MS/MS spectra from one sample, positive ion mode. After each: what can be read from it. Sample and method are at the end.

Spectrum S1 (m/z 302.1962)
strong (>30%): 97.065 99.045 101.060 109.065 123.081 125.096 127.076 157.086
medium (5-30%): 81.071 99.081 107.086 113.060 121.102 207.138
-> Composition C15H28NO5+; not identified further. tR 7.9 min.
Assigned peaks: 207.138 C13H19O2+; 157.086 C8H13O3+; 127.076 C7H11O2+; 125.096 C8H13O+; 113.060 C6H9O2+; 109.065 C7H9O+; 107.086 C8H11+; 101.060 C5H9O2+; 99.081 C6H11O+; 99.045 C5H7O2+; 97.065 C6H9O+; 81.071 C6H9+

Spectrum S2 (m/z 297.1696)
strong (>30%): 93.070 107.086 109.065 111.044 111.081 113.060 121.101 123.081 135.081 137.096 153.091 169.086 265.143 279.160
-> Composition C16H25O5+; not identified further. tR 7.9 min.
Assigned peaks: 279.160 C16H23O4+; 169.086 C9H13O3+; 153.091 C9H13O2+; 135.081 C9H11O+; 113.060 C6H9O2+; 111.081 C7H11O+; 111.044 C6H7O2+; 109.065 C7H9O+; 107.086 C8H11+; 93.070 C7H9+

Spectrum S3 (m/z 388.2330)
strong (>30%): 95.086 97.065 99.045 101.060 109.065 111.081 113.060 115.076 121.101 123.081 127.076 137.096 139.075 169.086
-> Tentative composition C19H34NO7+. tR 7.9 min.
Assigned peaks: 169.086 C9H13O3+; 139.075 C8H11O2+; 127.076 C7H11O2+; 115.076 C6H11O2+; 113.060 C6H9O2+; 111.081 C7H11O+; 109.065 C7H9O+; 101.060 C5H9O2+; 99.045 C5H7O2+; 97.065 C6H9O+; 95.086 C7H11+

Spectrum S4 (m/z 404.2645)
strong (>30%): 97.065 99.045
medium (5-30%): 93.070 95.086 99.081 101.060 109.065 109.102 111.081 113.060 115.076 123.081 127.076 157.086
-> C20H38NO7+; most likely C20H34O7 as [M+NH4]+. No structure assigned. tR 7.9 min.
Assigned peaks: 157.086 C8H13O3+; 127.076 C7H11O2+; 115.076 C6H11O2+; 113.060 C6H9O2+; 111.081 C7H11O+; 109.102 C8H13+; 109.065 C7H9O+; 101.060 C5H9O2+; 99.081 C6H11O+; 99.045 C5H7O2+; 97.065 C6H9O+; 95.086 C7H11+; 93.070 C7H9+

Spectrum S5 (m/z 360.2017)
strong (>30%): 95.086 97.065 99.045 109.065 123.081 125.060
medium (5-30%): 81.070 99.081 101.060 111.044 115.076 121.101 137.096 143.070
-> C17H30NO7+; most likely C17H26O7 as [M+NH4]+. No structure assigned. tR 7.9 min.
Assigned peaks: 143.070 C7H11O3+; 125.060 C7H9O2+; 115.076 C6H11O2+; 111.044 C6H7O2+; 109.065 C7H9O+; 101.060 C5H9O2+; 99.081 C6H11O+; 99.045 C5H7O2+; 97.065 C6H9O+; 95.086 C7H11+; 81.070 C6H9+

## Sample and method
Source given for the study: environmental samples
Acquired on: Q Exactive
Study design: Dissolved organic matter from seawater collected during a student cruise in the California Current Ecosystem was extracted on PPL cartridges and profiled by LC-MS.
Extract: solid-phase extraction, PPL cartridge
Material: seawater dissolved organic matter
Setting: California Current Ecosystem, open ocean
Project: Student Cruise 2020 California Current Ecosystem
